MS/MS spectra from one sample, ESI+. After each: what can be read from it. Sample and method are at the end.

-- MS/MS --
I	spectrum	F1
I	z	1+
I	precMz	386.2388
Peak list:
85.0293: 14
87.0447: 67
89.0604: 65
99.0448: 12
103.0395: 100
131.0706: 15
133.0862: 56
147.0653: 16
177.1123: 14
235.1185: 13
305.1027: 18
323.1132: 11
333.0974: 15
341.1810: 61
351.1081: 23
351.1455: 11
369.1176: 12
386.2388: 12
C16H36NO9+; most likely C16H32O9 as [M+NH4]+. No structure assigned. Observed at 2.9 min.
Candidates for C16H32O9 [M+NH4]+, with the chance of each: CCOC(=O)COCCOCCOCCOCCOCCOCCO: 0.15; something else: 0.85
Fragment ions: m/z 85.0293 C4H5O2+; m/z 87.0447 C4H7O2+; m/z 89.0604 C4H9O2+; m/z 99.0448 C5H7O2+; m/z 103.0395 C4H7O3+; m/z 131.0706 C6H11O3+; m/z 133.0862 C6H13O3+; m/z 147.0653 C6H11O4+; m/z 177.1123 C8H17O4+; m/z 341.1810 C14H29O9+ loss of C2H7N; m/z 386.2388 C16H36NO9+ precursor

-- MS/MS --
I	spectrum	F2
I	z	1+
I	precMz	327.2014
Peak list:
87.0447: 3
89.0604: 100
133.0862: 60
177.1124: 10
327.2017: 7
The ion is C14H31O8+. Observed at 2.8 min.
Fragment ions: m/z 89.0604 C4H9O2+; m/z 133.0862 C6H13O3+ loss of C8H18O5; m/z 177.1124 C8H17O4+ loss of C6H14O4; m/z 327.2017 C14H31O8+ precursor

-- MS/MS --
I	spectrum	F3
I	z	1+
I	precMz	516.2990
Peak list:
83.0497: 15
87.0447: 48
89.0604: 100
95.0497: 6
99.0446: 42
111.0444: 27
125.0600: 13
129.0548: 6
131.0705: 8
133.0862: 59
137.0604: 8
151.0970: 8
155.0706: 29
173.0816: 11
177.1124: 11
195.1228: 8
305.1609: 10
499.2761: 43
The ion is C22H46NO12+. Observed at 3.1 min.
Fragment ions: m/z 83.0497 C5H7O+; m/z 87.0447 C4H7O2+; m/z 89.0604 C4H9O2+; m/z 95.0497 C6H7O+; m/z 99.0446 C5H7O2+; m/z 111.0444 C6H7O2+; m/z 125.0600 C7H9O2+; m/z 129.0548 C6H9O3+; m/z 131.0705 C6H11O3+; m/z 133.0862 C6H13O3+; m/z 137.0604 C8H9O2+; m/z 151.0970 C6H15O4+; m/z 155.0706 C8H11O3+; m/z 173.0816 C8H13O4+; m/z 177.1124 C8H17O4+; m/z 195.1228 C8H19O5+; m/z 499.2761 C22H43O12+ loss of NH3

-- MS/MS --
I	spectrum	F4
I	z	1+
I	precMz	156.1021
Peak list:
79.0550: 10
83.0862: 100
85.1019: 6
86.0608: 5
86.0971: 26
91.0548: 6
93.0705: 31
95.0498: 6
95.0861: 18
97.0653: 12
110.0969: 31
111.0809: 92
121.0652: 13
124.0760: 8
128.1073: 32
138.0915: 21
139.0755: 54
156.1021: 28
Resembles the [M+H-H2O]+ spectrum of Norepinephrine (NCC(O)c1ccc(O)c(O)c1, m/z 152.0706); the precursor differs by +H4. Ion formula C8H14NO2+. The link is tentative. Observed at 2.8 min.
Fragment ions: m/z 79.0550 C6H7+ loss of C2H7NO2; m/z 83.0862 C6H11+ loss of C2H3NO2; m/z 85.1019 C6H13+ loss of C2HNO2; m/z 91.0548 C7H7+ loss of CH7NO2; m/z 93.0705 C7H9+ loss of CH5NO2; m/z 95.0498 C6H7O+ loss of C2H7NO; m/z 95.0861 C7H11+ loss of CH3NO2; m/z 97.0653 C6H9O+ loss of C2H5NO; m/z 110.0969 C7H12N+ loss of CH2O2; m/z 111.0809 C7H11O+ loss of CH3NO; m/z 124.0760 C7H10NO+ loss of CH4O; m/z 128.1073 C7H14NO+ loss of CO; m/z 138.0915 C8H12NO+ loss of H2O; m/z 139.0755 C8H11O2+ loss of NH3; m/z 156.1021 C8H14NO2+ precursor

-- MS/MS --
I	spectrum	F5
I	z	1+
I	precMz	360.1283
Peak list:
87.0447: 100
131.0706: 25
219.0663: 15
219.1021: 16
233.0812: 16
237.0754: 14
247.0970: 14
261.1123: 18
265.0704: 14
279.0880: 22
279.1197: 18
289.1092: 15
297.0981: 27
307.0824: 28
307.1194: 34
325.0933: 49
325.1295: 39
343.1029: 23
C15H22NO9+; most likely C15H18O9 as [M+NH4]+. No structure assigned. Observed at 2.8 min.
Fragment ions: m/z 87.0447 C4H7O2+; m/z 131.0706 C6H11O3+; m/z 219.0663 C12H11O4+ loss of C3H11NO5; m/z 219.1021 C13H15O3+ loss of C2H7NO6; m/z 233.0812 C13H13O4+ loss of C2H9NO5; m/z 247.0970 C14H15O4+ loss of CH7NO5; m/z 279.0880 C14H15O6+ loss of CH7NO3; m/z 297.0981 C14H17O7+ loss of CH5NO2; m/z 307.0824 C15H15O7+ loss of 2 H2O + NH3; m/z 325.0933 C15H17O8+ loss of H2O + NH3; m/z 343.1029 C15H19O9+ loss of NH3

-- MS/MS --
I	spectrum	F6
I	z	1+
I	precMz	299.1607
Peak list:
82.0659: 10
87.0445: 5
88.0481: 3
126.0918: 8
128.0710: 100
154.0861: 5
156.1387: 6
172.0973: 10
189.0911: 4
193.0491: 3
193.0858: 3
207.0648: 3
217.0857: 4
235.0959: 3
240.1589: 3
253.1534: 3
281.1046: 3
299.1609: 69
The ion is C14H23N2O5+. Observed at 2.5 min.
Fragment ions: m/z 82.0659 C5H8N+; m/z 87.0445 C4H7O2+; m/z 126.0918 C7H12NO+ loss of C7H11NO4; m/z 128.0710 C6H10NO2+ loss of C8H13NO3; m/z 154.0861 C8H12NO2+ loss of C6H11NO3; m/z 156.1387 C9H18NO+ loss of C5H5NO4; m/z 172.0973 C8H14NO3+ loss of C6H9NO2; m/z 299.1609 C14H23N2O5+ precursor

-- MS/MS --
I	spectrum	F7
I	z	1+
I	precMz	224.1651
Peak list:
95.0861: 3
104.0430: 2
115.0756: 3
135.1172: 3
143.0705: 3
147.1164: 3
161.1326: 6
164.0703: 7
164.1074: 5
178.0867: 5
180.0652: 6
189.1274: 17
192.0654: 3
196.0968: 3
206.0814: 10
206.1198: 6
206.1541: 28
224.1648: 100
The ion is C13H22NO2+. Observed at 2.5 min.
Fragment ions: m/z 95.0861 C7H11+ loss of C6H11NO2; m/z 115.0756 C6H11O2+ loss of C7H11N; m/z 135.1172 C10H15+ loss of C3H7NO2; m/z 161.1326 C12H17+ loss of CH5NO2; m/z 164.1074 C10H14NO+ loss of C3H8O; m/z 189.1274 C13H17O+ loss of H2O + NH3; m/z 206.1541 C13H20NO+ loss of H2O; m/z 224.1648 C13H22NO2+ precursor

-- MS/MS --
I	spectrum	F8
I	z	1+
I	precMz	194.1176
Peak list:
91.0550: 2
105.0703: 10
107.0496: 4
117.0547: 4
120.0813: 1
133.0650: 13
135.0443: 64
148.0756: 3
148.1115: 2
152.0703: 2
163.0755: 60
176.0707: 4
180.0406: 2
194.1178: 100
Level 2: 3,4-Methylenedioxy-N-methylamphetamine (MDMA) | C11H15NO2 | [M+H]+ | c1c(CC(C)NC)ccc2c1OCO2 The spectrum does not separate it from CCC(=O)NCCc1ccc(O)cc1. Observed at 2.7 min.
Fragment ions: m/z 105.0703 C8H9+ loss of C3H7NO2; m/z 133.0650 C9H9O+ loss of C2H7NO; m/z 135.0443 C8H7O2+ loss of C3H9N; m/z 163.0755 C10H11O2+ loss of CH5N; m/z 194.1178 C11H16NO2+ precursor

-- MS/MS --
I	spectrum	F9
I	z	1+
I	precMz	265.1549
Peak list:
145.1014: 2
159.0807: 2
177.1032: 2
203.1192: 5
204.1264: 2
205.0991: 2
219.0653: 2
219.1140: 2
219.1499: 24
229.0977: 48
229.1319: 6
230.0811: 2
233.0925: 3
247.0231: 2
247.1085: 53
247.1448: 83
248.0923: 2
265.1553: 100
The ion is C14H21N2O3+. Observed at 2.5 min.
Fragment ions: m/z 203.1192 C12H15N2O+ loss of C2H6O2; m/z 219.1499 C13H19N2O+ loss of CH2O2; m/z 247.1448 C14H19N2O2+ loss of H2O; m/z 265.1553 C14H21N2O3+ precursor

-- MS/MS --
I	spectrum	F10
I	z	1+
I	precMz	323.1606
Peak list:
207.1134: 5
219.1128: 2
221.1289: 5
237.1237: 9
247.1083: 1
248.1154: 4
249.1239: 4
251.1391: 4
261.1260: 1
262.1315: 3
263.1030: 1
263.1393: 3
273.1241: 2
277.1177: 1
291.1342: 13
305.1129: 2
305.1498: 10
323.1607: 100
Tentative composition C16H23N2O5+. Observed at 2.5 min.
Fragment ions: m/z 207.1134 C11H15N2O2+ loss of C5H8O3; m/z 219.1128 C12H15N2O2+ loss of C4H8O3; m/z 221.1289 C12H17N2O2+ loss of C4H6O3; m/z 237.1237 C12H17N2O3+ loss of C4H6O2; m/z 247.1083 C13H15N2O3+ loss of C3H8O2; m/z 248.1154 C13H16N2O3+•; m/z 249.1239 C13H17N2O3+ loss of C3H6O2; m/z 251.1391 C13H19N2O3+ loss of C3H4O2; m/z 262.1315 C14H18N2O3+•; m/z 263.1030 C13H15N2O4+ loss of C3H8O; m/z 263.1393 C14H19N2O3+ loss of C2H4O2; m/z 273.1241 C15H17N2O3+ loss of CH6O2; m/z 291.1342 C15H19N2O4+ loss of CH4O; m/z 305.1498 C16H21N2O4+ loss of H2O; m/z 323.1607 C16H23N2O5+ precursor

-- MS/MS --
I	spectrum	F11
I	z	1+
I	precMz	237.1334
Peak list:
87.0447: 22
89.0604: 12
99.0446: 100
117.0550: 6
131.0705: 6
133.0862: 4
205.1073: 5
C10H21O6+; most likely C10H20O6 as [M+H]+. No structure assigned. Observed at 2.9 min.
Candidates for C10H20O6 [M+H]+, with the chance of each: methyl 3-[2-[2-(2-hydroxyethoxy)ethoxy]ethoxy]propanoate, COC(=O)CCOCCOCCOCCO: 0.07; COCCOC(=O)CCOCCOCCO (in silico): 0.04; something else: 0.89
Fragment ions: m/z 87.0447 C4H7O2+ loss of C6H14O4; m/z 89.0604 C4H9O2+ loss of C6H12O4; m/z 99.0446 C5H7O2+ loss of C5H14O4; m/z 117.0550 C5H9O3+ loss of C5H12O3; m/z 131.0705 C6H11O3+ loss of C4H10O3; m/z 205.1073 C9H17O5+ loss of CH4O

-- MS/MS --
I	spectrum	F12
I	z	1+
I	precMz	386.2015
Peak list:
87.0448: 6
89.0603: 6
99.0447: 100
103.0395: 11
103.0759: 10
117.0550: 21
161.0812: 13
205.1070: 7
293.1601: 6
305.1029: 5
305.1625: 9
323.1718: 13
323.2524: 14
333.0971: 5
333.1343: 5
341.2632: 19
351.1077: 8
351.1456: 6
C15H32NO10+; most likely C15H28O10 as [M+NH4]+. No structure assigned. Observed at 3.0 min.
Fragment ions: m/z 87.0448 C4H7O2+; m/z 89.0603 C4H9O2+; m/z 99.0447 C5H7O2+; m/z 103.0395 C4H7O3+; m/z 103.0759 C5H11O2+; m/z 117.0550 C5H9O3+; m/z 161.0812 C7H13O4+; m/z 205.1070 C9H17O5+ loss of C6H15NO5; m/z 293.1601 C13H25O7+ loss of C2H7NO3; m/z 323.1718 C14H27O8+ loss of CH5NO2

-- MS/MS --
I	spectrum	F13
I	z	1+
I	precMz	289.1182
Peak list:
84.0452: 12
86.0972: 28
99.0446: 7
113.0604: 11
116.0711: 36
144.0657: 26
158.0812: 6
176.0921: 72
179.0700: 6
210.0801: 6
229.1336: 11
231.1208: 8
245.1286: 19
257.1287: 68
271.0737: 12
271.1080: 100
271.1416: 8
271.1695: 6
Unknown. Observed at 2.8 min.

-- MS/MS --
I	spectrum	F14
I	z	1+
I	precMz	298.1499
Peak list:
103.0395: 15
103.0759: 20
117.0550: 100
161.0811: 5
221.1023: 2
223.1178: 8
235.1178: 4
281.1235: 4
The ion is C11H24NO8+. Class: Carboxylic acids and derivatives. Observed at 2.9 min.
Fragment ions: m/z 103.0395 C4H7O3+ loss of C7H17NO5; m/z 103.0759 C5H11O2+ loss of C6H13NO6; m/z 117.0550 C5H9O3+ loss of C6H15NO5; m/z 161.0811 C7H13O4+ loss of C4H11NO4; m/z 223.1178 C9H19O6+ loss of C2H5NO2; m/z 235.1178 C10H19O6+ loss of CH5NO2

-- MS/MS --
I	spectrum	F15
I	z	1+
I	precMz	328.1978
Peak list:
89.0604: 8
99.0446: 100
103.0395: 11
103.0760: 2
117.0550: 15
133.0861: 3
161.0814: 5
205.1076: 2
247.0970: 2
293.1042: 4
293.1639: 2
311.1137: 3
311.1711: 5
C13H30NO8+; most likely C13H26O8 as [M+NH4]+. No structure assigned. Observed at 2.9 min.
Fragment ions: m/z 89.0604 C4H9O2+; m/z 99.0446 C5H7O2+; m/z 103.0395 C4H7O3+; m/z 117.0550 C5H9O3+; m/z 161.0814 C7H13O4+ loss of C6H17NO4; m/z 311.1711 C13H27O8+ loss of NH3

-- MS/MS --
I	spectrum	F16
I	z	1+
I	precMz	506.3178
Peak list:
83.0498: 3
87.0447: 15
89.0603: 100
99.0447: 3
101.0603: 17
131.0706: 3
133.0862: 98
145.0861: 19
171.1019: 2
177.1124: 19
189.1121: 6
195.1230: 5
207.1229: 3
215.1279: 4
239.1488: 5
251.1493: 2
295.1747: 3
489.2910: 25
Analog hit: undecaethylene glycol | OCCOCCOCCOCCOCCOCCOCCOCCOCCOCCOCCO | [M+NH4]+ | delta -14.0157 | -CH2. Ion C21H48NO12+, neutral C21H44O12. The scaffold is a hypothesis. Observed at 3.0 min.
Fragment ions: m/z 87.0447 C4H7O2+; m/z 89.0603 C4H9O2+; m/z 131.0706 C6H11O3+; m/z 133.0862 C6H13O3+; m/z 177.1124 C8H17O4+; m/z 207.1229 C9H19O5+; m/z 489.2910 C21H45O12+ loss of NH3

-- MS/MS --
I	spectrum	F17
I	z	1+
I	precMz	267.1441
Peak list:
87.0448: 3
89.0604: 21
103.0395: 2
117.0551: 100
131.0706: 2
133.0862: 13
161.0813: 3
The ion is C11H23O7+. Class: Carboxylic acids and derivatives. Observed at 2.9 min.
Fragment ions: m/z 89.0604 C4H9O2+ loss of C7H14O5; m/z 117.0551 C5H9O3+ loss of C6H14O4; m/z 133.0862 C6H13O3+ loss of C5H10O4

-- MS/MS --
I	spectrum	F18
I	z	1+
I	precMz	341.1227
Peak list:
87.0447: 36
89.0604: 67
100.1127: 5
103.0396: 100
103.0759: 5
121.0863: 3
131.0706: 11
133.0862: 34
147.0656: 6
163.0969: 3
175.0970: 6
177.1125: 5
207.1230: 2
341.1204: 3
Tentative composition C16H21O8+. Observed at 2.8 min.
Fragment ions: m/z 87.0447 C4H7O2+; m/z 89.0604 C4H9O2+; m/z 103.0396 C4H7O3+; m/z 103.0759 C5H11O2+; m/z 131.0706 C6H11O3+; m/z 133.0862 C6H13O3+; m/z 147.0656 C6H11O4+ loss of C10H10O4; m/z 175.0970 C8H15O4+ loss of C8H6O4; m/z 177.1125 C8H17O4+ loss of C8H4O4

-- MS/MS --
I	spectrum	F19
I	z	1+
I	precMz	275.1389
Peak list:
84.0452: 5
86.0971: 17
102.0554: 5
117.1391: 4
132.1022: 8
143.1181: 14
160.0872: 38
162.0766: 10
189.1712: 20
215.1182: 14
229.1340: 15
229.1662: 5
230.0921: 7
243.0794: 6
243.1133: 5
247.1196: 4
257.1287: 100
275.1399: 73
The ion is C15H19N2O3+. Observed at 2.5 min.
Fragment ions: m/z 84.0452 C4H6NO+ loss of C11H13NO2; m/z 86.0971 C5H12N+ loss of C10H7NO3; m/z 102.0554 C4H8NO2+ loss of C11H11NO; m/z 132.1022 C6H14NO2+ loss of C9H5NO; m/z 143.1181 C7H15N2O+ loss of C8H4O2; m/z 215.1182 C13H15N2O+ loss of C2H4O2; m/z 229.1340 C14H17N2O+ loss of CH2O2; m/z 243.1133 C14H15N2O2+ loss of CH4O; m/z 257.1287 C15H17N2O2+ loss of H2O; m/z 275.1399 C15H19N2O3+ precursor

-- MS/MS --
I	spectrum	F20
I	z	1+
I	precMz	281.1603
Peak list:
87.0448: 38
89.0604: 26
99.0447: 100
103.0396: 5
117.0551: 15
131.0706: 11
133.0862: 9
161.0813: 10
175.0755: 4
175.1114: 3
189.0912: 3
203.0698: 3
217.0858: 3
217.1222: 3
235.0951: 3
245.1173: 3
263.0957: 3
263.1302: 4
C12H25O7+; most likely C12H24O7 as [M+H]+. No structure assigned. Observed at 3.1 min.
Candidates for C12H24O7 [M+H]+, with the chance of each: COC(=O)CCOCCOCCOCCOCCO: 0.30; COCCOC(=O)CCOCCOCCOCCO (in silico): 0.04; something else: 0.66
Fragment ions: m/z 87.0448 C4H7O2+ loss of C8H18O5; m/z 89.0604 C4H9O2+ loss of C8H16O5; m/z 99.0447 C5H7O2+ loss of C7H18O5; m/z 103.0396 C4H7O3+ loss of C8H18O4; m/z 117.0551 C5H9O3+ loss of C7H16O4; m/z 131.0706 C6H11O3+ loss of C6H14O4; m/z 133.0862 C6H13O3+ loss of C6H12O4; m/z 161.0813 C7H13O4+ loss of C5H12O3

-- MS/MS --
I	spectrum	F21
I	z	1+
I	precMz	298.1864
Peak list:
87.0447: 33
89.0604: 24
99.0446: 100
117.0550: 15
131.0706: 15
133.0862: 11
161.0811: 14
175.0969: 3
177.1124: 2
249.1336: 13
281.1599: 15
C12H28NO7+; most likely C12H24O7 as [M+NH4]+. No structure assigned. Observed at 3.1 min.
Candidates for C12H24O7 [M+NH4]+, with the chance of each: COC(=O)CCOCCOCCOCCOCCO: 0.30; COCCOC(=O)CCOCCOCCOCCO (in silico): 0.03; something else: 0.67
Fragment ions: m/z 87.0447 C4H7O2+; m/z 89.0604 C4H9O2+; m/z 99.0446 C5H7O2+ loss of C7H21NO5; m/z 117.0550 C5H9O3+ loss of C7H19NO4; m/z 131.0706 C6H11O3+ loss of C6H17NO4; m/z 133.0862 C6H13O3+ loss of C6H15NO4; m/z 161.0811 C7H13O4+ loss of C5H15NO3; m/z 249.1336 C11H21O6+ loss of CH7NO; m/z 281.1599 C12H25O7+ loss of NH3

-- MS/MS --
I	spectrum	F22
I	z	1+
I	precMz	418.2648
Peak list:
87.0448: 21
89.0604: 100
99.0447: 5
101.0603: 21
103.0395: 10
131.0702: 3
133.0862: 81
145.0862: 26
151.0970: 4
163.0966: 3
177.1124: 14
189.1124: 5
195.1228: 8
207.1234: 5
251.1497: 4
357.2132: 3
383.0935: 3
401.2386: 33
C17H40NO10+; most likely C17H36O10 as [M+NH4]+. No structure assigned. Observed at 2.8 min.
Candidates for C17H36O10 [M+NH4]+, with the chance of each: OCCOCCOCCOCCOCCOCC(O)COCCOCCO (in silico): 0.08; OCCOCCOCCOCCOCC(O)COCCOCCOCCO (in silico): 0.07; something else: 0.85
Fragment ions: m/z 87.0448 C4H7O2+; m/z 89.0604 C4H9O2+; m/z 99.0447 C5H7O2+; m/z 101.0603 C5H9O2+; m/z 103.0395 C4H7O3+; m/z 133.0862 C6H13O3+; m/z 145.0862 C7H13O3+; m/z 177.1124 C8H17O4+; m/z 189.1124 C9H17O4+; m/z 195.1228 C8H19O5+; m/z 207.1234 C9H19O5+; m/z 401.2386 C17H37O10+ loss of NH3

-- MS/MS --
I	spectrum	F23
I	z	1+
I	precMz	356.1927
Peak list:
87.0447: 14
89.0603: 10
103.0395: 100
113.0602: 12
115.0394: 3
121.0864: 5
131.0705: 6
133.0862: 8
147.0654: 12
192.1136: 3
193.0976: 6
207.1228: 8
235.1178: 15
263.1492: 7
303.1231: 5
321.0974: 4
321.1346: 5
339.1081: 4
C14H30NO9+; most likely C14H26O9 as [M+NH4]+. No structure assigned. Observed at 3.1 min.
Fragment ions: m/z 87.0447 C4H7O2+; m/z 89.0603 C4H9O2+; m/z 103.0395 C4H7O3+; m/z 113.0602 C6H9O2+; m/z 121.0864 C5H13O3+; m/z 131.0705 C6H11O3+; m/z 133.0862 C6H13O3+; m/z 147.0654 C6H11O4+; m/z 207.1228 C9H19O5+ loss of C5H11NO4; m/z 235.1178 C10H19O6+ loss of C4H11NO3; m/z 263.1492 C12H23O6+ loss of C2H7NO3

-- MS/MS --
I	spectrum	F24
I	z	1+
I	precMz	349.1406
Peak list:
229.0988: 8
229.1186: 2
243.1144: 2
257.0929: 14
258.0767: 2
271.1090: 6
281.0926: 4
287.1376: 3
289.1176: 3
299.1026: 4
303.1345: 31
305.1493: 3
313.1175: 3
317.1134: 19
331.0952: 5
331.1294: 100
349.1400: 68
C17H21N2O6+; most likely C17H20N2O6 as [M+H]+. No structure assigned. Observed at 2.5 min.
Fragment ions: m/z 229.0988 C13H13N2O2+ loss of C4H8O4; m/z 257.0929 C14H13N2O3+ loss of C3H8O3; m/z 271.1090 C15H15N2O3+ loss of C2H6O3; m/z 299.1026 C16H15N2O4+ loss of CH6O2; m/z 303.1345 C16H19N2O4+ loss of CH2O2; m/z 317.1134 C16H17N2O5+ loss of CH4O; m/z 331.1294 C17H19N2O5+ loss of H2O; m/z 349.1400 C17H21N2O6+ precursor

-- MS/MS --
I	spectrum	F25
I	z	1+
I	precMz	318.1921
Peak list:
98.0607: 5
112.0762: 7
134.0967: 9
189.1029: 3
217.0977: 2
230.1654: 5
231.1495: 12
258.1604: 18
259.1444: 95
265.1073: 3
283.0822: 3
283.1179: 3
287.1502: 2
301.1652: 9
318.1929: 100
C16H24N5O2+; most likely C16H23N5O2 as [M+H]+. No structure assigned. Class: Carboxylic acids and derivatives. Observed at 2.6 min.
Fragment ions: m/z 98.0607 C5H8NO+; m/z 112.0762 C6H10NO+; m/z 134.0967 C9H12N+ loss of C7H12N4O2; m/z 230.1654 C14H20N3+ loss of C2H4N2O2; m/z 231.1495 C14H19N2O+ loss of C2H5N3O; m/z 258.1604 C15H20N3O+ loss of CH4N2O; m/z 259.1444 C15H19N2O2+ loss of CH5N3; m/z 318.1929 C16H24N5O2+ precursor

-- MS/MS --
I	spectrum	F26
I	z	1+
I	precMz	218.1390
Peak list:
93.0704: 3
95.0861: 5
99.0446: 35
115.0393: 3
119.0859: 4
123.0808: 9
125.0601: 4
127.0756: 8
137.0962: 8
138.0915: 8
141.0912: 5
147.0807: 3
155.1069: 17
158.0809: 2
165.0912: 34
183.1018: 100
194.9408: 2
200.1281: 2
The ion is C10H20NO4+. Observed at 2.8 min.
Fragment ions: m/z 95.0861 C7H11+ loss of C3H9NO4; m/z 99.0446 C5H7O2+ loss of C5H13NO2; m/z 119.0859 C9H11+ loss of CH9NO4; m/z 123.0808 C8H11O+ loss of C2H9NO3; m/z 125.0601 C7H9O2+ loss of C3H11NO2; m/z 127.0756 C7H11O2+ loss of C3H9NO2; m/z 137.0962 C9H13O+ loss of CH7NO3; m/z 141.0912 C8H13O2+ loss of C2H7NO2; m/z 155.1069 C9H15O2+ loss of CH5NO2; m/z 165.0912 C10H13O2+ loss of 2 H2O + NH3; m/z 183.1018 C10H15O3+ loss of H2O + NH3

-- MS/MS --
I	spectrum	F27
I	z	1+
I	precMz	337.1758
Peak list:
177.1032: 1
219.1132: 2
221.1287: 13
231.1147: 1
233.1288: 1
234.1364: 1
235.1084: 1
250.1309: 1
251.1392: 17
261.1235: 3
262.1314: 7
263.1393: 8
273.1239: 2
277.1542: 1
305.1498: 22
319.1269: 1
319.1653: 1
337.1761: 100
The ion is C17H25N2O5+. Observed at 2.8 min.
Fragment ions: m/z 219.1132 C12H15N2O2+ loss of C5H10O3; m/z 221.1287 C12H17N2O2+ loss of C5H8O3; m/z 231.1147 C13H15N2O2+ loss of C4H10O3; m/z 233.1288 C13H17N2O2+ loss of C4H8O3; m/z 235.1084 C12H15N2O3+ loss of C5H10O2; m/z 251.1392 C13H19N2O3+ loss of C4H6O2; m/z 261.1235 C14H17N2O3+ loss of C3H8O2; m/z 262.1314 C14H18N2O3+•; m/z 263.1393 C14H19N2O3+ loss of C3H6O2; m/z 273.1239 C15H17N2O3+ loss of C2H8O2; m/z 305.1498 C16H21N2O4+ loss of CH4O; m/z 337.1761 C17H25N2O5+ precursor

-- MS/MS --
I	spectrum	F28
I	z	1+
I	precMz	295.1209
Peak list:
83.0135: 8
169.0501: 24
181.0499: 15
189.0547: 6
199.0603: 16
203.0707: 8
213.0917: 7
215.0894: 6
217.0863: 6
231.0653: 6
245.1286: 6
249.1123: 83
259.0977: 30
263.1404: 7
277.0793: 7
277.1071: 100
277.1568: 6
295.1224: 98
Not annotated. Observed at 2.5 min.

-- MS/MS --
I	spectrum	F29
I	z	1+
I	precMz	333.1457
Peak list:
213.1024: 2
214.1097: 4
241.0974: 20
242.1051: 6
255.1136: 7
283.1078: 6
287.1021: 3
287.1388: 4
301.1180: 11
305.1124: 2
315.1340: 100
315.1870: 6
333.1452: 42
C17H21N2O5+; most likely C17H20N2O5 as [M+H]+. No structure assigned. Observed at 2.7 min.
Fragment ions: m/z 241.0974 C14H13N2O2+ loss of C3H8O3; m/z 255.1136 C15H15N2O2+ loss of C2H6O3; m/z 283.1078 C16H15N2O3+ loss of CH6O2; m/z 287.1388 C16H19N2O3+ loss of CH2O2; m/z 301.1180 C16H17N2O4+ loss of CH4O; m/z 315.1340 C17H19N2O4+ loss of H2O; m/z 333.1452 C17H21N2O5+ precursor

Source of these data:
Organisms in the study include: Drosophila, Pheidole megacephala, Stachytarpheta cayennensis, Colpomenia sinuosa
MS platform: Q Exactive
This injection: latitude and longitude as deposited: 21.63 N, 158.04 W; method: C18 reverse phase, positive mode, Q Exactive; material: seawater dissolved organic matter; extract: methanol (100%)
Study: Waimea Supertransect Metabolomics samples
